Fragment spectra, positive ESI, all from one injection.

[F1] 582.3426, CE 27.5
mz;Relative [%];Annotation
582.3404;18;C34H48NO7+ precursor
522.3213;15;C32H44NO5+ loss of C2H4O2
502.2383;1;
495.6921;1;
301.3127;1;
283.2037;2;
185.1331;1;
180.1018;100;C10H14NO2+
159.1173;1;
149.0596;23;C9H9O2+
147.1167;1;
143.0854;2;
133.1018;2;
120.0809;14;C8H10N+
119.0856;4;C9H11+
107.0495;99;C7H7O+
105.0703;5;C8H9+
95.0862;2;
93.0703;2;
91.0545;1;
79.0548;7;C6H7+
76.0477;1;
ID: Likely formula C34H47NO7 ([M+H]+, ion C34H48NO7+). Confidence 0.99.
Structure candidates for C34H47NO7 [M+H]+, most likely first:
- C=C1C(OC(=O)CC(NC)c2ccccc2)CCC2(C)C1CC1CC(OC(C)=O)C(C)=C(C(OC(C)=O)C2O)C1(C)C (in silico), p=0.14
- none of these, p=0.86

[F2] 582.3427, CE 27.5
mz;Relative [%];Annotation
582.3458;13;C34H48NO7+ precursor
522.3207;11;C32H44NO5+ loss of C2H4O2
490.2952;2;
462.2985;5;
343.2267;14;C22H31O3+
311.1998;12;
279.1743;2;
269.1898;6;C19H25O+
251.1792;2;
237.1639;27;C18H21+
235.1476;2;
211.1484;2;
209.1327;5;C16H17+
197.1328;6;C15H17+
195.1164;10;C15H15+
183.1172;2;
181.1010;2;
180.1018;81;C10H14NO2+
176.0708;2;
169.1014;2;
163.1118;2;
159.1159;2;
157.1013;3;
149.0958;2;
149.0597;23;C9H9O2+
145.1018;3;
143.0853;3;
131.0855;2;
120.0809;21;C8H10N+
119.0857;6;C9H11+
107.0859;3;
107.0495;100;C7H7O+
105.0702;7;C8H9+
95.0862;4;C7H11+
81.0708;2;
79.0549;9;C6H7+
ID: Likely formula C34H47NO7 ([M+H]+, ion C34H48NO7+). Confidence 0.94.
Structure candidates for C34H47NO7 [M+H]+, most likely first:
- C=C1C(OC(=O)CC(NC)c2ccccc2)CCC2(C)C1CC1CC(OC(C)=O)C(C)=C(C(OC(C)=O)C2O)C1(C)C (in silico), p=0.14
- none of these, p=0.86

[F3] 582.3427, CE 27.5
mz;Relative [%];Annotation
582.3409;14;C34H48NO7+ precursor
522.3203;19;C32H44NO5+ loss of C2H4O2
365.0954;1;
283.2050;5;C20H27O+
265.1939;1;
181.1052;2;
180.1019;100;C10H14NO2+
171.1154;1;
157.1014;1;
149.0598;24;C9H9O2+
145.1004;1;
133.1014;4;C10H13+
121.1014;1;
120.0810;14;C8H10N+
119.0856;2;
109.1011;1;
107.0495;88;C7H7O+
105.0702;2;
95.0861;1;
93.0701;1;
79.0548;5;C6H7+
ID: Likely formula C34H47NO7 ([M+H]+, ion C34H48NO7+). Confidence 0.99.
Structure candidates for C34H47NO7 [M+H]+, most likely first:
- C=C1C(OC(=O)CC(NC)c2ccccc2)CCC2(C)C1CC1CC(OC(C)=O)C(C)=C(C(OC(C)=O)C2O)C1(C)C (in silico), p=0.14
- none of these, p=0.86

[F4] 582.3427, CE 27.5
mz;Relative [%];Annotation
582.3386;9;C34H48NO7+ precursor
522.3212;11;C32H44NO5+ loss of C2H4O2
508.4968;1;
462.3007;11;C30H40NO3+
283.7805;2;
283.2060;11;C20H27O+
265.1946;5;C20H25+
225.1641;3;
209.1320;2;
194.1182;3;
183.1167;2;
180.1019;100;C10H14NO2+
169.1010;2;
162.0916;2;
159.1166;2;
157.1009;2;
149.0597;19;C9H9O2+
145.1010;3;
143.0858;2;
137.0962;3;
133.1015;3;
131.0856;2;
123.1171;2;
121.1014;8;C9H13+
120.0810;22;C8H10N+
119.0859;7;C9H11+
114.0572;1;
109.1020;2;
107.0860;2;
107.0496;84;C7H7O+
105.0703;10;C8H9+
95.0861;2;
93.0706;2;
91.0548;2;
81.0703;1;
79.0549;6;C6H7+
ID: Likely formula C34H47NO7 ([M+H]+, ion C34H48NO7+). Likely class: Prenol lipids. Confidence 0.96.
Structure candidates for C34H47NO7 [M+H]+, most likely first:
- C=C1C(OC(=O)CC(NC)c2ccccc2)CCC2(C)C1CC1CC(OC(C)=O)C(C)=C(C(OC(C)=O)C2O)C1(C)C (in silico), p=0.14
- none of these, p=0.86

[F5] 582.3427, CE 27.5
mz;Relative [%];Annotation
582.3428;10;C34H48NO7+ precursor
522.3212;15;C32H44NO5+ loss of C2H4O2
404.7605;2;
288.7495;1;
283.2056;5;C20H27O+
216.0955;1;
203.0654;1;
180.1018;90;C10H14NO2+
171.1172;2;
160.9234;1;
155.8098;1;
149.0599;20;C9H9O2+
143.0859;2;
133.1013;2;
120.0810;13;C8H10N+
119.0856;2;
117.8837;1;
109.1015;2;
107.0496;100;C7H7O+
105.0704;5;C8H9+
95.0862;2;
95.0495;1;
93.0706;2;
79.0549;7;C6H7+
ID: Likely formula C34H47NO7 ([M+H]+, ion C34H48NO7+). Confidence 0.99.
Structure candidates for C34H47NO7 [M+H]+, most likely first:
- C=C1C(OC(=O)CC(NC)c2ccccc2)CCC2(C)C1CC1CC(OC(C)=O)C(C)=C(C(OC(C)=O)C2O)C1(C)C (in silico), p=0.14
- none of these, p=0.86

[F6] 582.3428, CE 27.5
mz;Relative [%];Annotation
582.3440;14;C34H48NO7+ precursor
564.3319;2;
483.1650;1;
265.1941;2;
180.1019;99;C10H14NO2+
169.1012;1;
149.0598;20;C9H9O2+
144.1126;1;
134.0963;2;
120.0812;10;C8H10N+
119.0856;2;
107.0862;1;
107.0495;100;C7H7O+
105.0704;3;
91.0546;1;
79.0549;9;C6H7+
ID: The ion is C34H48NO7+. Confidence 1.00.

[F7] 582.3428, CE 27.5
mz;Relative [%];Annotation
582.3407;12;C34H48NO7+ precursor
522.3214;11;C32H44NO5+ loss of C2H4O2
462.2984;9;
362.3001;2;
312.2424;2;
283.2055;12;C20H27O+
265.1957;2;
209.1327;2;
204.9631;1;
197.1331;2;
194.1175;6;C11H16NO2+
193.8743;1;
185.1320;2;
183.1167;2;
181.1036;2;
180.1019;94;C10H14NO2+
171.1167;3;
159.1166;2;
157.1009;6;C12H13+
149.0598;23;C9H9O2+
147.1165;2;
145.1008;2;
143.0850;4;C11H11+
137.0965;5;C9H13O+
133.1011;6;C10H13+
131.0854;3;
121.1012;6;C9H13+
120.0809;26;C8H10N+
119.0856;7;C9H11+
107.0858;3;
107.0495;100;C7H7O+
105.0703;10;C8H9+
95.0856;3;
93.0704;3;
81.0705;2;
79.0549;9;C6H7+
ID: Likely formula C34H47NO7 ([M+H]+, ion C34H48NO7+). Likely class: Prenol lipids. Confidence 0.96.
Structure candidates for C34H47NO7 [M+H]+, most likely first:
- C=C1C(OC(=O)CC(NC)c2ccccc2)CCC2(C)C1CC1CC(OC(C)=O)C(C)=C(C(OC(C)=O)C2O)C1(C)C (in silico), p=0.14
- none of these, p=0.86

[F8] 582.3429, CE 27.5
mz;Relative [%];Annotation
582.3411;13;C34H48NO7+ precursor
564.3300;4;
531.8712;1;
522.3254;2;
479.2950;1;
283.2071;1;
265.1942;1;
180.1018;83;C10H14NO2+
171.1162;1;
149.0598;21;C9H9O2+
120.0810;8;C8H10N+
107.0496;100;C7H7O+
105.0702;2;
79.0550;8;C6H7+
ID: Likely formula C34H47NO7 ([M+H]+, ion C34H48NO7+). Confidence 0.99.
Structure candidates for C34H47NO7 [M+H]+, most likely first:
- C=C1C(OC(=O)CC(NC)c2ccccc2)CCC2(C)C1CC1CC(OC(C)=O)C(C)=C(C(OC(C)=O)C2O)C1(C)C (in silico), p=0.14
- none of these, p=0.86

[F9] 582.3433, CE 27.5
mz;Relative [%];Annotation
582.3415;21;C34H48NO7+ precursor
522.3212;18;C32H44NO5+ loss of C2H4O2
428.7608;2;
265.1911;1;
255.2105;2;
250.7870;2;
225.1657;2;
191.8842;2;
180.1019;96;C10H14NO2+
149.0598;20;C9H9O2+
121.1013;2;
120.0811;10;C8H10N+
119.0860;2;
107.0496;100;C7H7O+
105.0703;7;C8H9+
97.1023;1;
79.0549;8;C6H7+
ID: Likely formula C34H47NO7 ([M+H]+, ion C34H48NO7+). Confidence 0.99.
Structure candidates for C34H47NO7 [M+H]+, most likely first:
- C=C1C(OC(=O)CC(NC)c2ccccc2)CCC2(C)C1CC1CC(OC(C)=O)C(C)=C(C(OC(C)=O)C2O)C1(C)C (in silico), p=0.14
- none of these, p=0.86

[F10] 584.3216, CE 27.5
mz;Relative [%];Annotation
584.3242;65;C33H46NO8+ precursor
549.2322;2;
524.2994;3;
363.2701;2;
297.1857;4;
210.1125;22;C11H16NO3+
209.1322;2;
196.0969;67;C10H14NO3+
195.1165;2;
183.1165;1;
177.0919;3;
175.1116;2;
175.0757;3;
173.0958;3;
169.1014;4;
166.0864;8;C9H12NO2+
157.1005;2;
155.0849;2;
149.0598;7;C9H9O2+
145.1017;2;
143.0856;3;
134.0965;6;C9H12N+
133.1005;2;
133.0645;1;
121.1015;3;
120.0810;33;C8H10N+
119.0857;10;C9H11+
119.0493;18;C8H7O+
109.0648;2;
107.0861;5;C8H11+
107.0495;23;C7H7O+
105.0705;7;C8H9+
95.0860;3;
93.0703;6;C7H9+
91.0548;100;C7H7+
79.0547;3;
ID: The ion is C33H46NO8+. Confidence 0.99.

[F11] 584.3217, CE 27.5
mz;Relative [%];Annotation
584.3210;60;C33H46NO8+ precursor
566.3080;10;
494.3246;1;
438.0080;1;
398.2626;1;
210.1122;78;C11H16NO3+
185.1329;1;
134.0965;43;C9H12N+
133.1019;1;
121.0284;2;
119.0857;3;
119.0493;23;C8H7O+
105.0705;1;
103.0546;2;
93.0699;2;
91.0547;100;C7H7+
ID: The ion is C33H46NO8+. Confidence 1.00.

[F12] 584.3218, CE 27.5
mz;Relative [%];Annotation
584.3218;66;C33H46NO8+ precursor
566.3104;13;C33H44NO7+ loss of H2O
347.0137;1;
309.7682;1;
227.9860;2;
210.1125;78;C11H16NO3+
157.1021;1;
134.0965;44;C9H12N+
133.1018;1;
131.0854;1;
123.0806;2;
119.0857;2;
119.0492;19;C8H7O+
107.0857;2;
105.0702;1;
95.0858;1;
91.0548;100;C7H7+
50.9432;1;
ID: The ion is C33H46NO8+. Confidence 1.00.

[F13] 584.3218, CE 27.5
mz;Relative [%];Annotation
584.3218;92;C33H46NO8+ precursor
298.8113;1;
279.1744;1;
213.1278;1;
210.1124;98;C11H16NO3+
196.0976;2;
191.1065;1;
185.1316;2;
183.1175;1;
161.0962;1;
157.1012;2;
151.1125;1;
145.1008;2;
143.0853;1;
134.0965;28;C9H12N+
133.1011;2;
123.1169;3;
123.0805;2;
121.1015;2;
121.0650;1;
119.0856;11;C9H11+
119.0494;20;C8H7O+
109.1017;3;
109.0648;2;
107.0859;9;C8H11+
105.0703;7;C8H9+
103.0546;4;C8H7+
95.0860;2;
93.0705;2;
91.0548;100;C7H7+
81.0704;2;
79.0549;1;
ID: The ion is C33H46NO8+. Confidence 1.00.

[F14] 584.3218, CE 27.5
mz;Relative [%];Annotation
584.3252;54;C33H46NO8+ precursor
355.1904;2;
271.1345;1;
229.1208;1;
225.1274;6;C16H17O+
211.1123;1;
210.1118;6;C11H16NO3+
197.1324;2;
197.0960;1;
195.1171;1;
194.1176;75;C11H16NO2+
183.1170;5;C14H15+
180.1018;34;C10H14NO2+
169.1008;2;
149.0597;22;C9H9O2+
147.0799;1;
145.1010;1;
135.0805;2;
134.0965;6;C9H12N+
131.0857;1;
121.1007;1;
120.0809;3;
119.0862;3;
111.0809;1;
107.0861;1;
107.0495;100;C7H7O+
105.0702;2;
91.0548;7;C7H7+
79.0550;6;C6H7+
ID: The ion is C33H46NO8+. Likely class: Prenol lipids. Confidence 1.00.

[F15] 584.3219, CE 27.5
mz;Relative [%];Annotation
584.3218;64;C33H46NO8+ precursor
557.5651;1;
297.1880;1;
271.1694;7;C18H23O2+
210.1124;100;C11H16NO3+
163.1116;1;
157.1022;1;
149.0954;1;
145.1011;2;
135.0802;1;
134.0965;17;C9H12N+
133.1013;1;
131.0856;1;
123.1166;1;
123.0805;7;C8H11O+
121.1017;4;
121.0649;1;
119.0857;1;
119.0493;15;C8H7O+
109.1016;2;
109.0650;6;C7H9O+
107.0860;4;C8H11+
107.0497;3;
105.0703;4;
103.0547;2;
95.0862;9;C7H11+
95.0498;1;
93.0705;3;
91.0548;68;C7H7+
81.0704;4;
79.0548;2;
67.0550;1;
ID: The ion is C33H46NO8+. Confidence 1.00.

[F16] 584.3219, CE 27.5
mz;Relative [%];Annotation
584.3244;68;C33H46NO8+ precursor
422.0963;8;
421.0936;4;
225.1288;2;
211.1118;1;
210.1130;5;C11H16NO3+
207.1181;1;
194.1176;85;C11H16NO2+
183.1175;2;
180.1019;27;C10H14NO2+
165.0913;1;
157.1015;1;
155.0865;2;
149.0597;27;C9H9O2+
145.1017;1;
137.0971;1;
135.0807;3;
134.0968;7;C9H12N+
133.1018;2;
123.0808;1;
120.0815;3;
119.0859;3;
111.0808;1;
107.0863;1;
107.0495;100;C7H7O+
105.0706;2;
91.0548;7;C7H7+
79.0549;7;C6H7+
ID: Likely formula C33H45NO8 ([M+H]+, ion C33H46NO8+). Confidence 0.99.
Structure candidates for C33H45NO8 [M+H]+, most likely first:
- Taxine B, C=C1C(OC(=O)CC(c2ccccc2)N(C)C)CCC2(C)C(O)C(OC(C)=O)C3=C(C)C(=O)CC(O)(C(O)C12)C3(C)C, p=0.11
- Isotaxin B, C=C1C(OC(=O)CC(c2ccccc2)N(C)C)CCC2(C)C(OC(C)=O)C(O)C3=C(C)C(=O)CC(O)(C(O)C12)C3(C)C, p=0.04
- C=C1C(OC(=O)CC(c2ccccc2)N(C)C)CCC2(C)C(O)C(O)C3=C(C)C(=O)CC(O)(C(OC(C)=O)C12)C3(C)C, p=0.04
- none of these, p=0.81

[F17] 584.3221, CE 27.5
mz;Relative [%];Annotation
584.3209;58;C33H46NO8+ precursor
267.1750;2;
249.1637;2;
211.1137;2;
210.1124;23;C11H16NO3+
194.1176;100;C11H16NO2+
183.1177;5;C14H15+
176.1068;2;
171.1170;2;
169.1006;1;
159.1168;2;
157.1011;3;
149.0597;19;C9H9O2+
145.1012;2;
137.0962;1;
135.0807;2;
134.0964;44;C9H12N+
133.1012;5;C10H13+
131.0857;6;C10H11+
123.0806;2;
121.1017;6;C9H13+
121.0651;3;
119.0857;5;C9H11+
119.0494;2;
111.0807;2;
109.1015;1;
109.0654;2;
107.0862;8;C8H11+
107.0495;69;C7H7O+
105.0702;10;C8H9+
95.0859;2;
93.0703;5;C7H9+
91.0548;19;C7H7+
81.0707;1;
79.0548;3;
72.0451;12;C3H6NO+
ID: The ion is C33H46NO8+. Likely class: Prenol lipids. Confidence 1.00.

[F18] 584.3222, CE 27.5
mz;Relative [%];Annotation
584.3225;64;C33H46NO8+ precursor
566.9880;1;
347.8390;1;
338.2655;1;
297.1846;1;
291.3387;1;
271.1702;8;C18H23O2+
210.1125;100;C11H16NO3+
185.1326;1;
171.1167;1;
169.1016;1;
161.0964;1;
159.1166;1;
157.1014;2;
151.1126;1;
147.0801;1;
145.1006;2;
134.0966;20;C9H12N+
123.1172;1;
123.0809;8;C8H11O+
121.1015;5;C9H13+
121.0653;2;
119.0859;5;C9H11+
119.0495;13;C8H7O+
109.1012;1;
109.0652;4;C7H9O+
107.0860;7;C8H11+
107.0499;1;
105.0703;5;C8H9+
95.0860;9;C7H11+
95.0493;2;
93.0703;2;
91.0548;84;C7H7+
81.0706;6;C6H9+
52.9558;1;
ID: The ion is C33H46NO8+. Confidence 1.00.

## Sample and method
Species named by the depositors: Taxus wallichiana var. chinensis
Mass spectrometer: Q Exactive
Data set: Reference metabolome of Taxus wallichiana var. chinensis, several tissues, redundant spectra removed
